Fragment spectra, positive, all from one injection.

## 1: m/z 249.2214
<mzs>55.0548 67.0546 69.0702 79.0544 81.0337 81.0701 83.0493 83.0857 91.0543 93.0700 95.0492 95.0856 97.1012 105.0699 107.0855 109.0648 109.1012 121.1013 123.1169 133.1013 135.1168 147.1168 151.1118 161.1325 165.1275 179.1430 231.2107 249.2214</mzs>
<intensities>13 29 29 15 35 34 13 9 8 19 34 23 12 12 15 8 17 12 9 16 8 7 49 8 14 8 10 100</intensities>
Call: Composition C17H29O+; not identified further. Retention time: 7.6 min.
Peak assignments: m/z 55.0548 C4H7+; m/z 67.0546 C5H7+; m/z 69.0702 C5H9+; m/z 79.0544 C6H7+; m/z 81.0337 C5H5O+; m/z 81.0701 C6H9+; m/z 83.0493 C5H7O+; m/z 83.0857 C6H11+; m/z 91.0543 C7H7+; m/z 93.0700 C7H9+; m/z 95.0492 C6H7O+; m/z 95.0856 C7H11+; m/z 97.1012 C7H13+; m/z 105.0699 C8H9+; m/z 107.0855 C8H11+; m/z 109.0648 C7H9O+; m/z 109.1012 C8H13+; m/z 123.1169 C9H15+; m/z 151.1118 C10H15O+ loss of C7H14; m/z 161.1325 C12H17+ loss of C5H12O; m/z 165.1275 C11H17O+ loss of C6H12; m/z 179.1430 C12H19O+ loss of C5H10; m/z 231.2107 C17H27+ loss of H2O; m/z 249.2214 precursor

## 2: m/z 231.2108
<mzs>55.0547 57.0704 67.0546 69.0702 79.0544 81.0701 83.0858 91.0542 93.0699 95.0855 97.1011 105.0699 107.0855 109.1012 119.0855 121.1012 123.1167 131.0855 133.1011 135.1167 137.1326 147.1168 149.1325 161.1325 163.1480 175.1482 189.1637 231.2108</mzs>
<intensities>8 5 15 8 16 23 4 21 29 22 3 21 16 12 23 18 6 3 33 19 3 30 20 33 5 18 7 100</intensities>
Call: Composition C17H27+; not identified further. Retention time: 7.6 min.
Peak assignments: m/z 55.0547 C4H7+; m/z 57.0704 C4H9+; m/z 67.0546 C5H7+; m/z 69.0702 C5H9+; m/z 79.0544 C6H7+; m/z 81.0701 C6H9+; m/z 83.0858 C6H11+; m/z 91.0542 C7H7+; m/z 93.0699 C7H9+; m/z 95.0855 C7H11+; m/z 97.1011 C7H13+; m/z 105.0699 C8H9+; m/z 107.0855 C8H11+; m/z 109.1012 C8H13+; m/z 119.0855 C9H11+; m/z 123.1167 C9H15+; m/z 137.1326 C10H17+ loss of C7H10; m/z 149.1325 C11H17+ loss of C6H10; m/z 161.1325 C12H17+ loss of C5H10; m/z 163.1480 C12H19+ loss of C5H8; m/z 175.1482 C13H19+ loss of C4H8; m/z 189.1637 C14H21+ loss of C3H6; m/z 231.2108 precursor

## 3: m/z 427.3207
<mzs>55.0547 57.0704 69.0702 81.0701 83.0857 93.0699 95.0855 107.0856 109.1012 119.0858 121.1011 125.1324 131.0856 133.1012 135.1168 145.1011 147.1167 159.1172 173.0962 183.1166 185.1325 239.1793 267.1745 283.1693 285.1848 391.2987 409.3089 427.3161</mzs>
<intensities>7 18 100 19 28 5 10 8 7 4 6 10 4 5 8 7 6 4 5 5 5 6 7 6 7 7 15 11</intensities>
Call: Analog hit: Ergosterol peroxide | CC(C)C(C)C=CC(C)C1CCC2C1(C)CCC1C23C=CC2(CC(O)CCC12C)OO3 | [M+H]+ | delta -2.0157 | -H2. That gives C28H42O3 ([M+H]+). The formula is firmer than the structure. Retention time: 7.6 min.
Peak assignments: m/z 55.0547 C4H7+; m/z 57.0704 C4H9+; m/z 69.0702 C5H9+; m/z 81.0701 C6H9+; m/z 83.0857 C6H11+; m/z 93.0699 C7H9+; m/z 95.0855 C7H11+; m/z 107.0856 C8H11+; m/z 109.1012 C8H13+; m/z 119.0858 C9H11+; m/z 159.1172 C12H15+; m/z 173.0962 C12H13O+; m/z 185.1325 C14H17+; m/z 267.1745 C19H23O+; m/z 391.2987 C28H39O+ loss of 2 H2O; m/z 427.3161 precursor

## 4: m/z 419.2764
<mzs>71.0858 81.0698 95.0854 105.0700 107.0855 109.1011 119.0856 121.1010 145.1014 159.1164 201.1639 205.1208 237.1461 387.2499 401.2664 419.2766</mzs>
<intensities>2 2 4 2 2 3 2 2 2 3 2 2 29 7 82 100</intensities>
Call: C23H40NaO5+; most likely C23H40O5 as [M+Na]+. No structure assigned. Class: Fatty Acyls. Retention time: 7.6 min.
Structure candidates for C23H40O5 [M+Na]+, most likely first: CCCCC(O)C(C)(C)C=CC1C(O)CC(=O)C1CCCCCCC(=O)OC 6%; CCC=C(C)CC(C)C(=O)C(C)C1(O)OC(C(C)C(=O)CC)C(C)C(O)C1C 3%; CCCCC(C)(O)CC=CC1CCC(=O)C1CCCCCCC(=O)C(O)OC 3%; none of these 88%
Peak assignments: m/z 95.0854 C7H11+; m/z 237.1461 C12H22NaO3+; m/z 387.2499 C22H36NaO4+ loss of CH4O; m/z 401.2664 C23H38NaO4+ loss of H2O; m/z 419.2766 precursor

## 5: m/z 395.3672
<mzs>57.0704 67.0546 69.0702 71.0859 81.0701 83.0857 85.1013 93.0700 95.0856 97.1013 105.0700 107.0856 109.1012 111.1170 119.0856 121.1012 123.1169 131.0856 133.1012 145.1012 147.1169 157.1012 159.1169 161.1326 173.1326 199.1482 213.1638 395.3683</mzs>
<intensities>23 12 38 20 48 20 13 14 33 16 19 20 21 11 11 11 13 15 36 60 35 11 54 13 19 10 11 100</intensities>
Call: Composition C29H47+; not identified further. Class: Steroids and steroid derivatives. Retention time: 7.6 min.
Peak assignments: m/z 57.0704 C4H9+; m/z 67.0546 C5H7+; m/z 69.0702 C5H9+; m/z 71.0859 C5H11+; m/z 81.0701 C6H9+; m/z 83.0857 C6H11+; m/z 85.1013 C6H13+; m/z 93.0700 C7H9+; m/z 95.0856 C7H11+; m/z 97.1013 C7H13+; m/z 105.0700 C8H9+; m/z 107.0856 C8H11+; m/z 109.1012 C8H13+; m/z 111.1170 C8H15+; m/z 119.0856 C9H11+; m/z 123.1169 C9H15+; m/z 157.1012 C12H13+; m/z 159.1169 C12H15+; m/z 161.1326 C12H17+; m/z 173.1326 C13H17+; m/z 199.1482 C15H19+; m/z 213.1638 C16H21+; m/z 395.3683 precursor

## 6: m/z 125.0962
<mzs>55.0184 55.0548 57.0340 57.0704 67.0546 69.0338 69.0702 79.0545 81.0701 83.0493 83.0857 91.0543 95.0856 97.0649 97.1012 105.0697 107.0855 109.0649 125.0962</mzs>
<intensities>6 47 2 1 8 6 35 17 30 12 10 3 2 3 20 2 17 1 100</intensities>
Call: Composition C8H13O+; not identified further. May be an in-source fragment. Retention time: 7.6 min.
Peak assignments: m/z 55.0184 C3H3O+ loss of C5H10; m/z 55.0548 C4H7+ loss of C4H6O; m/z 67.0546 C5H7+ loss of C3H6O; m/z 69.0338 C4H5O+ loss of C4H8; m/z 69.0702 C5H9+ loss of C3H4O; m/z 79.0545 C6H7+ loss of C2H6O; m/z 81.0701 C6H9+ loss of C2H4O; m/z 83.0493 C5H7O+ loss of C3H6; m/z 83.0857 C6H11+ loss of C2H2O; m/z 91.0543 C7H7+ loss of CH6O; m/z 95.0856 C7H11+ loss of CH2O; m/z 97.0649 C6H9O+ loss of C2H4; m/z 97.1012 C7H13+ loss of CO; m/z 107.0855 C8H11+ loss of H2O; m/z 125.0962 precursor

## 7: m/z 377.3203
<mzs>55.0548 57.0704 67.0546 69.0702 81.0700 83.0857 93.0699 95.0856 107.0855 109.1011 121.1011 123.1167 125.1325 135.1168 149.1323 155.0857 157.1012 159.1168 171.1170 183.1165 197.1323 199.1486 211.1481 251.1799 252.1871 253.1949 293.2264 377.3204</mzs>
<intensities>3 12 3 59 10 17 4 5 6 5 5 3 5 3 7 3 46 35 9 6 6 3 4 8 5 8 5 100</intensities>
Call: Composition C28H41+; not identified further. Retention time: 7.6 min.
Peak assignments: m/z 55.0548 C4H7+; m/z 57.0704 C4H9+; m/z 67.0546 C5H7+; m/z 69.0702 C5H9+; m/z 81.0700 C6H9+; m/z 83.0857 C6H11+; m/z 93.0699 C7H9+; m/z 95.0856 C7H11+; m/z 107.0855 C8H11+; m/z 109.1011 C8H13+; m/z 123.1167 C9H15+; m/z 125.1325 C9H17+; m/z 149.1323 C11H17+; m/z 155.0857 C12H11+; m/z 157.1012 C12H13+; m/z 159.1168 C12H15+; m/z 171.1170 C13H15+; m/z 183.1165 C14H15+; m/z 197.1323 C15H17+; m/z 199.1486 C15H19+; m/z 211.1481 C16H19+; m/z 251.1799 C19H23+; m/z 253.1949 C19H25+; m/z 293.2264 C22H29+ loss of C6H12; m/z 377.3204 precursor

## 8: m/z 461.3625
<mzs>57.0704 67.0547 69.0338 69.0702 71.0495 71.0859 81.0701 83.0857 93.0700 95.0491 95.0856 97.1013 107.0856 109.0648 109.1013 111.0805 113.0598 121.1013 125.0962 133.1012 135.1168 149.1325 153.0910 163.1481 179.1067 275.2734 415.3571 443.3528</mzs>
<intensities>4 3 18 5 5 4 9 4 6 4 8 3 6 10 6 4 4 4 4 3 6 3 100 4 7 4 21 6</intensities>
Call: Composition C29H49O4+; not identified further. Retention time: 7.7 min.
Peak assignments: m/z 69.0338 C4H5O+; m/z 69.0702 C5H9+; m/z 71.0495 C4H7O+; m/z 71.0859 C5H11+; m/z 81.0701 C6H9+; m/z 93.0700 C7H9+; m/z 95.0856 C7H11+; m/z 107.0856 C8H11+; m/z 109.0648 C7H9O+; m/z 109.1013 C8H13+; m/z 111.0805 C7H11O+; m/z 153.0910 C9H13O2+; m/z 179.1067 C11H15O2+; m/z 275.2734 C20H35+; m/z 415.3571 C28H47O2+ loss of CH2O2; m/z 443.3528 C29H47O3+ loss of H2O

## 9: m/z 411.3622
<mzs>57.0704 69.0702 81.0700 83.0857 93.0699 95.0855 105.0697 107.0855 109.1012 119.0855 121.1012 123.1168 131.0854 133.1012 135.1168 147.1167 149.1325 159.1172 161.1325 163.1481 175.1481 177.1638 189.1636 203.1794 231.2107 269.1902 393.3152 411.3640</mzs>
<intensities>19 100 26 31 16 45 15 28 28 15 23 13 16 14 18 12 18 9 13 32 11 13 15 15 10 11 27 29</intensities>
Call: Composition C29H47O+; not identified further. Class: Steroids and steroid derivatives. Retention time: 7.7 min.
Peak assignments: m/z 57.0704 C4H9+; m/z 69.0702 C5H9+; m/z 81.0700 C6H9+; m/z 83.0857 C6H11+; m/z 93.0699 C7H9+; m/z 95.0855 C7H11+; m/z 105.0697 C8H9+; m/z 107.0855 C8H11+; m/z 109.1012 C8H13+; m/z 119.0855 C9H11+; m/z 123.1168 C9H15+; m/z 149.1325 C11H17+; m/z 159.1172 C12H15+; m/z 161.1325 C12H17+; m/z 163.1481 C12H19+; m/z 175.1481 C13H19+; m/z 177.1638 C13H21+; m/z 189.1636 C14H21+; m/z 203.1794 C15H23+; m/z 231.2107 C17H27+; m/z 269.1902 C19H25O+; m/z 411.3640 precursor

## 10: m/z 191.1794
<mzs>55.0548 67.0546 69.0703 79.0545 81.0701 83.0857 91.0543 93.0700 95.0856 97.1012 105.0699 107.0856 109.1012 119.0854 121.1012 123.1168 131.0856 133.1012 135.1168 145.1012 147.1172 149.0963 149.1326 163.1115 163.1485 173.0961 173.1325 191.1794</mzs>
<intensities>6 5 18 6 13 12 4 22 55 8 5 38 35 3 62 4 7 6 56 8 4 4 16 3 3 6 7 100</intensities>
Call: Composition C14H23+; not identified further. Retention time: 7.8 min.
Peak assignments: m/z 55.0548 C4H7+; m/z 67.0546 C5H7+; m/z 69.0703 C5H9+; m/z 79.0545 C6H7+; m/z 81.0701 C6H9+; m/z 83.0857 C6H11+; m/z 91.0543 C7H7+; m/z 93.0700 C7H9+ loss of C7H14; m/z 95.0856 C7H11+ loss of C7H12; m/z 97.1012 C7H13+ loss of C7H10; m/z 105.0699 C8H9+ loss of C6H14; m/z 107.0856 C8H11+ loss of C6H12; m/z 109.1012 C8H13+ loss of C6H10; m/z 119.0854 C9H11+ loss of C5H12; m/z 123.1168 C9H15+ loss of C5H8; m/z 149.1326 C11H17+ loss of C3H6; m/z 163.1485 C12H19+ loss of C2H4; m/z 191.1794 precursor

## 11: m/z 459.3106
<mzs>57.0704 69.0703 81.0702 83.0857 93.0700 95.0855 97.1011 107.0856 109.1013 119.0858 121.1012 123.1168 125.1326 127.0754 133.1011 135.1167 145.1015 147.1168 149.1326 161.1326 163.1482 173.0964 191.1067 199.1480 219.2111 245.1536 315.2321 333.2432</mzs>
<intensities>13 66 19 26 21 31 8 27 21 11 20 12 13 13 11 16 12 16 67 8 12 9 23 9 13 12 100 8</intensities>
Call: Composition C28H43O5+; not identified further. Class: Prenol lipids. Retention time: 7.8 min.
Peak assignments: m/z 57.0704 C4H9+; m/z 69.0703 C5H9+; m/z 81.0702 C6H9+; m/z 83.0857 C6H11+; m/z 93.0700 C7H9+; m/z 95.0855 C7H11+; m/z 97.1011 C7H13+; m/z 107.0856 C8H11+; m/z 109.1013 C8H13+; m/z 119.0858 C9H11+; m/z 123.1168 C9H15+; m/z 125.1326 C9H17+; m/z 127.0754 C7H11O2+; m/z 149.1326 C11H17+; m/z 161.1326 C12H17+; m/z 163.1482 C12H19+; m/z 173.0964 C12H13O+; m/z 191.1067 C12H15O2+; m/z 199.1480 C15H19+; m/z 219.2111 C16H27+; m/z 245.1536 C16H21O2+; m/z 315.2321 C21H31O2+; m/z 333.2432 C21H33O3+

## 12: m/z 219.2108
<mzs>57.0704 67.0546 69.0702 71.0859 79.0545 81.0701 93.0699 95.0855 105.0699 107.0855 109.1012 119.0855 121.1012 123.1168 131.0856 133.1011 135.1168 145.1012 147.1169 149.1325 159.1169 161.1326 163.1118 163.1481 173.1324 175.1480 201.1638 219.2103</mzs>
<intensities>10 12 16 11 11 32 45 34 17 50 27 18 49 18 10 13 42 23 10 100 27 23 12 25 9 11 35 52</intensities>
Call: Composition C16H27+; not identified further. Retention time: 7.8 min.
Structure candidates for C16H28O [M+H-H2O]+, most likely first: 1-(2-ethylcyclopropyl)undeca-2,4-dien-6-ol, CCCCCC(O)C=CC=CCC1CC1CC 8%; CCC=CCC=CC=CC(O)CCCCCC (in silico) 4%; none of these 88%
Peak assignments: m/z 57.0704 C4H9+; m/z 67.0546 C5H7+; m/z 69.0702 C5H9+; m/z 71.0859 C5H11+; m/z 79.0545 C6H7+; m/z 81.0701 C6H9+; m/z 93.0699 C7H9+; m/z 95.0855 C7H11+; m/z 105.0699 C8H9+; m/z 107.0855 C8H11+; m/z 109.1012 C8H13+; m/z 119.0855 C9H11+; m/z 123.1168 C9H15+ loss of C7H12; m/z 149.1325 C11H17+ loss of C5H10; m/z 161.1326 C12H17+ loss of C4H10; m/z 163.1481 C12H19+ loss of C4H8; m/z 175.1480 C13H19+ loss of C3H8; m/z 219.2103 precursor

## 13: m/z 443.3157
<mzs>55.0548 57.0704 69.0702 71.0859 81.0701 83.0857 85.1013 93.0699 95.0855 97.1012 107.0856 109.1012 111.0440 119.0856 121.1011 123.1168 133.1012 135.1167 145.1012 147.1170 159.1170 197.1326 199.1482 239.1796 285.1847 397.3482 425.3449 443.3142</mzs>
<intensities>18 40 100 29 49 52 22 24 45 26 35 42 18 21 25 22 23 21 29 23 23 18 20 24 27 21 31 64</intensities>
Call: Composition C28H43O4+; not identified further. Retention time: 7.8 min.
Structure candidates for C28H42O4 [M+H]+, most likely first: CC(C)C(C)C=CC(C)C1CCC2C3=CC(=O)C45CC(O)CCC4(C)C3(CCC21C)OO5 7%; COC(=O)C12OC3=CC(=O)CCC3(C)C1CCC1(C)C(C(C)C=CC(C)C(C)C)CCC12 4%; none of these 89%
Peak assignments: m/z 55.0548 C4H7+; m/z 57.0704 C4H9+; m/z 69.0702 C5H9+; m/z 71.0859 C5H11+; m/z 81.0701 C6H9+; m/z 83.0857 C6H11+; m/z 85.1013 C6H13+; m/z 93.0699 C7H9+; m/z 95.0855 C7H11+; m/z 97.1012 C7H13+; m/z 107.0856 C8H11+; m/z 109.1012 C8H13+; m/z 111.0440 C6H7O2+; m/z 119.0856 C9H11+; m/z 123.1168 C9H15+; m/z 159.1170 C12H15+; m/z 197.1326 C15H17+; m/z 199.1482 C15H19+; m/z 239.1796 C18H23+; m/z 285.1847 C19H25O2+; m/z 443.3142 precursor

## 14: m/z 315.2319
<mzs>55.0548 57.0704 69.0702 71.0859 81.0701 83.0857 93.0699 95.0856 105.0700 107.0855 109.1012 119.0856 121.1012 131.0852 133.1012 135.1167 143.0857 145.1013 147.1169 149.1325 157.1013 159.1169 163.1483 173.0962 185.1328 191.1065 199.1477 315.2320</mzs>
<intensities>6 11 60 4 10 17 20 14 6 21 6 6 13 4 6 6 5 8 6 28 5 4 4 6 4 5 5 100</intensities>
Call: Composition C21H31O2+; not identified further. Retention time: 7.8 min.
Peak assignments: m/z 55.0548 C4H7+; m/z 57.0704 C4H9+; m/z 69.0702 C5H9+; m/z 71.0859 C5H11+; m/z 81.0701 C6H9+; m/z 83.0857 C6H11+; m/z 93.0699 C7H9+; m/z 95.0856 C7H11+; m/z 105.0700 C8H9+; m/z 107.0855 C8H11+; m/z 109.1012 C8H13+; m/z 119.0856 C9H11+; m/z 143.0857 C11H11+; m/z 149.1325 C11H17+; m/z 157.1013 C12H13+; m/z 159.1169 C12H15+; m/z 163.1483 C12H19+; m/z 173.0962 C12H13O+; m/z 185.1328 C14H17+; m/z 191.1065 C12H15O2+; m/z 199.1477 C15H19+; m/z 315.2320 precursor

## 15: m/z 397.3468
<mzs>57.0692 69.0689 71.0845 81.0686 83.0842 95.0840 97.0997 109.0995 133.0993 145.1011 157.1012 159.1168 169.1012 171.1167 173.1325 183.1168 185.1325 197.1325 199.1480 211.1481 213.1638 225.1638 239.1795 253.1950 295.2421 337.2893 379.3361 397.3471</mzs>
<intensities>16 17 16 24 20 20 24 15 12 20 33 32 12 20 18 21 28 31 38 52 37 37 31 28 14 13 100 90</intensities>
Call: Composition C28H45O+; not identified further. Class: Steroids and steroid derivatives. Retention time: 7.8 min.
Peak assignments: m/z 57.0692 C4H9+; m/z 69.0689 C5H9+; m/z 157.1012 C12H13+; m/z 159.1168 C12H15+; m/z 169.1012 C13H13+; m/z 171.1167 C13H15+; m/z 173.1325 C13H17+; m/z 183.1168 C14H15+; m/z 185.1325 C14H17+; m/z 197.1325 C15H17+; m/z 199.1480 C15H19+; m/z 211.1481 C16H19+; m/z 213.1638 C16H21+; m/z 225.1638 C17H21+; m/z 239.1795 C18H23+; m/z 253.1950 C19H25+; m/z 295.2421 C22H31+; m/z 337.2893 C25H37+ loss of C3H8O; m/z 379.3361 C28H43+ loss of H2O; m/z 397.3471 precursor

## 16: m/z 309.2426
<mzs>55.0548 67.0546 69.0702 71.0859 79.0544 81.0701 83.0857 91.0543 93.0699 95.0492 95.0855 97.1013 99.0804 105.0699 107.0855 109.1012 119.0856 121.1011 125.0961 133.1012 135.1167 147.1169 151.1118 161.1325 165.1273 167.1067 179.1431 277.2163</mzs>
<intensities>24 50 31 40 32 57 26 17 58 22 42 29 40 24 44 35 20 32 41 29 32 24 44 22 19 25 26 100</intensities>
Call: Composition C19H33O3+; not identified further. Class: Fatty Acyls. Retention time: 7.9 min.
Peak assignments: m/z 55.0548 C4H7+; m/z 67.0546 C5H7+; m/z 69.0702 C5H9+; m/z 71.0859 C5H11+; m/z 79.0544 C6H7+; m/z 81.0701 C6H9+; m/z 83.0857 C6H11+; m/z 91.0543 C7H7+; m/z 93.0699 C7H9+; m/z 95.0492 C6H7O+; m/z 95.0855 C7H11+; m/z 97.1013 C7H13+; m/z 99.0804 C6H11O+; m/z 105.0699 C8H9+; m/z 107.0855 C8H11+; m/z 109.1012 C8H13+; m/z 119.0856 C9H11+; m/z 125.0961 C8H13O+; m/z 151.1118 C10H15O+; m/z 161.1325 C12H17+; m/z 165.1273 C11H17O+; m/z 167.1067 C10H15O2+; m/z 179.1431 C12H19O+; m/z 277.2163 C18H29O2+ loss of CH4O

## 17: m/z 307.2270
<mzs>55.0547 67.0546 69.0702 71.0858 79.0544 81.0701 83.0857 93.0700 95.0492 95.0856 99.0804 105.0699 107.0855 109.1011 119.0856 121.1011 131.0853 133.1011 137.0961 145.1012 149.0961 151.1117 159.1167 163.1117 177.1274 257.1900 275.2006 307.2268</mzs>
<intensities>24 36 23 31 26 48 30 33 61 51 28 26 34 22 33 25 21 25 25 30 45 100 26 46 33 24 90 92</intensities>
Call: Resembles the [M+H-H2O]+ spectrum of FA 18:3;O2 (m/z 293.2111); the precursor differs by +CH2. Ion formula C19H31O3+. Probably one more CH2 (methylated form or homolog); the site is not known. The formula is firmer than the structure. Retention time: 7.9 min.
Peak assignments: m/z 55.0547 C4H7+; m/z 67.0546 C5H7+; m/z 69.0702 C5H9+; m/z 71.0858 C5H11+; m/z 79.0544 C6H7+; m/z 81.0701 C6H9+; m/z 83.0857 C6H11+; m/z 93.0700 C7H9+; m/z 95.0492 C6H7O+; m/z 95.0856 C7H11+; m/z 99.0804 C6H11O+; m/z 105.0699 C8H9+; m/z 107.0855 C8H11+; m/z 109.1011 C8H13+; m/z 119.0856 C9H11+; m/z 137.0961 C9H13O+; m/z 149.0961 C10H13O+; m/z 151.1117 C10H15O+; m/z 159.1167 C12H15+; m/z 163.1117 C11H15O+; m/z 177.1274 C12H17O+; m/z 275.2006 C18H27O2+ loss of CH4O; m/z 307.2268 precursor

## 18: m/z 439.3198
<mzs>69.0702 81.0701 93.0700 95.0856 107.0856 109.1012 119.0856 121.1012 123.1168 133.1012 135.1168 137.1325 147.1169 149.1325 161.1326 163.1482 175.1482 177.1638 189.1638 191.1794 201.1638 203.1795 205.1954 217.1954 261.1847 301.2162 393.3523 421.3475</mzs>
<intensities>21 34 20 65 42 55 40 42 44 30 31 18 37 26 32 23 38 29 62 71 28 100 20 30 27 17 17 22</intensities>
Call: Composition C29H43O3+; not identified further. Retention time: 7.9 min.
Peak assignments: m/z 69.0702 C5H9+; m/z 81.0701 C6H9+; m/z 93.0700 C7H9+; m/z 95.0856 C7H11+; m/z 107.0856 C8H11+; m/z 109.1012 C8H13+; m/z 119.0856 C9H11+; m/z 123.1168 C9H15+; m/z 137.1325 C10H17+; m/z 149.1325 C11H17+; m/z 161.1326 C12H17+; m/z 163.1482 C12H19+; m/z 175.1482 C13H19+; m/z 177.1638 C13H21+; m/z 189.1638 C14H21+; m/z 191.1794 C14H23+; m/z 201.1638 C15H21+; m/z 203.1795 C15H23+; m/z 205.1954 C15H25+; m/z 217.1954 C16H25+; m/z 261.1847 C17H25O2+; m/z 301.2162 C20H29O2+

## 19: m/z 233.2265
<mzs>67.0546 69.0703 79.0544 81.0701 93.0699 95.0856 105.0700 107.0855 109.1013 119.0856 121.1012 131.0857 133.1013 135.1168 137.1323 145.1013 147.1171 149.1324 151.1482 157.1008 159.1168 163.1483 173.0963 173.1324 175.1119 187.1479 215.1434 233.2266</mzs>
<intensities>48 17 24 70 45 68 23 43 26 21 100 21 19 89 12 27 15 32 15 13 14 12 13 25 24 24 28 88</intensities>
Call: Composition C17H29+; not identified further. Retention time: 8.0 min.
Structure candidates for C17H30O [M+H-H2O]+, most likely first: heptadeca-7,9,12-trien-6-ol, CCCCC=CCC=CC=CC(O)CCCCC 11%; C=CCCCCCC(O)C=CC=CCCCCC (in silico) 4%; none of these 85%
Peak assignments: m/z 67.0546 C5H7+; m/z 69.0703 C5H9+; m/z 79.0544 C6H7+; m/z 81.0701 C6H9+; m/z 93.0699 C7H9+; m/z 95.0856 C7H11+; m/z 105.0700 C8H9+; m/z 107.0855 C8H11+; m/z 109.1013 C8H13+; m/z 119.0856 C9H11+; m/z 137.1323 C10H17+ loss of C7H12; m/z 149.1324 C11H17+ loss of C6H12; m/z 151.1482 C11H19+ loss of C6H10; m/z 163.1483 C12H19+ loss of C5H10; m/z 233.2266 precursor

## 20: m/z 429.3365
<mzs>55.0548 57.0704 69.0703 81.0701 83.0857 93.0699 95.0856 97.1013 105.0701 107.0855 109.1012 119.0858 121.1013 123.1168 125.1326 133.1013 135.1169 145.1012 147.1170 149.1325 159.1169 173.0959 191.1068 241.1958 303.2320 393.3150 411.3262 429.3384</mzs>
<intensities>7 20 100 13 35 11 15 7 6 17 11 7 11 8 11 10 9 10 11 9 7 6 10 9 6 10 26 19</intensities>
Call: Formula C28H44O3, ion [M+H]+. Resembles Ergosterol peroxide (CC(C)C(C)C=CC(C)C1CCC2C1(C)CCC1C23C=CC2(CC(O)CCC12C)OO3) but not peak for peak; possibly an isomer. Class: Lipids and lipid-like molecules / Steroids and steroid derivatives. Retention time: 8.0 min.
Peak assignments: m/z 55.0548 C4H7+; m/z 57.0704 C4H9+; m/z 69.0703 C5H9+; m/z 81.0701 C6H9+; m/z 83.0857 C6H11+; m/z 93.0699 C7H9+; m/z 95.0856 C7H11+; m/z 97.1013 C7H13+; m/z 105.0701 C8H9+; m/z 107.0855 C8H11+; m/z 109.1012 C8H13+; m/z 119.0858 C9H11+; m/z 123.1168 C9H15+; m/z 125.1326 C9H17+; m/z 149.1325 C11H17+; m/z 159.1169 C12H15+; m/z 241.1958 C18H25+; m/z 393.3150 C28H41O+ loss of 2 H2O; m/z 411.3262 C28H43O2+ loss of H2O; m/z 429.3384 precursor

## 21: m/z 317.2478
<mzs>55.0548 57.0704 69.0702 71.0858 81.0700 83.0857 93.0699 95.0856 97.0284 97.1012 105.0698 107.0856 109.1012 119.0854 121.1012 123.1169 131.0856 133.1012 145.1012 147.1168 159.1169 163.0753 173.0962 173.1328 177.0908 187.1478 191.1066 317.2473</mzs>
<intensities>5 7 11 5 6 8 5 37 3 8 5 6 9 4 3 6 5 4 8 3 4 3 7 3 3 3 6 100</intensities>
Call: Composition C21H33O2+; not identified further. Retention time: 8.0 min.
Peak assignments: m/z 55.0548 C4H7+; m/z 57.0704 C4H9+; m/z 69.0702 C5H9+; m/z 71.0858 C5H11+; m/z 81.0700 C6H9+; m/z 83.0857 C6H11+; m/z 93.0699 C7H9+; m/z 95.0856 C7H11+; m/z 97.0284 C5H5O2+; m/z 97.1012 C7H13+; m/z 105.0698 C8H9+; m/z 107.0856 C8H11+; m/z 109.1012 C8H13+; m/z 119.0854 C9H11+; m/z 123.1169 C9H15+; m/z 159.1169 C12H15+; m/z 163.0753 C10H11O2+; m/z 173.0962 C12H13O+; m/z 173.1328 C13H17+; m/z 177.0908 C11H13O2+; m/z 187.1478 C14H19+; m/z 191.1066 C12H15O2+; m/z 317.2473 precursor

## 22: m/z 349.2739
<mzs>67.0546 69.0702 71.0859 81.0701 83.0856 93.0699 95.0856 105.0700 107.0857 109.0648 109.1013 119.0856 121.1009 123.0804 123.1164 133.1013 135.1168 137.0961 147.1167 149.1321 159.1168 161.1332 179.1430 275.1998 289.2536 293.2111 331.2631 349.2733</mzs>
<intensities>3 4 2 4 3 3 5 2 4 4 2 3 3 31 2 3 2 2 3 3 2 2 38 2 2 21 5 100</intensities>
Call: C22H37O3+; most likely C22H36O3 as [M+H]+. No structure assigned. Retention time: 8.0 min.
Structure candidates for C22H36O3 [M+H]+, most likely first: 12,15-Epoxy-13,14-dimethyleicosa-10,12,14-trienoic acid, CCCCCc1oc(C=CCCCCCCCCC(=O)O)c(C)c1C 38%; none of these 62%
Peak assignments: m/z 67.0546 C5H7+; m/z 69.0702 C5H9+; m/z 71.0859 C5H11+; m/z 81.0701 C6H9+; m/z 83.0856 C6H11+; m/z 93.0699 C7H9+; m/z 95.0856 C7H11+; m/z 105.0700 C8H9+; m/z 107.0857 C8H11+; m/z 109.0648 C7H9O+; m/z 109.1013 C8H13+; m/z 119.0856 C9H11+; m/z 123.0804 C8H11O+; m/z 123.1164 C9H15+; m/z 137.0961 C9H13O+; m/z 149.1321 C11H17+; m/z 159.1168 C12H15+; m/z 161.1332 C12H17+; m/z 179.1430 C12H19O+; m/z 275.1998 C18H27O2+ loss of C4H10O; m/z 289.2536 C20H33O+ loss of C2H4O2; m/z 293.2111 C18H29O3+ loss of C4H8; m/z 331.2631 C22H35O2+ loss of H2O; m/z 349.2733 precursor

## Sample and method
Source given for the study: environmental samples
Mass spectrometer: Q Exactive
Sample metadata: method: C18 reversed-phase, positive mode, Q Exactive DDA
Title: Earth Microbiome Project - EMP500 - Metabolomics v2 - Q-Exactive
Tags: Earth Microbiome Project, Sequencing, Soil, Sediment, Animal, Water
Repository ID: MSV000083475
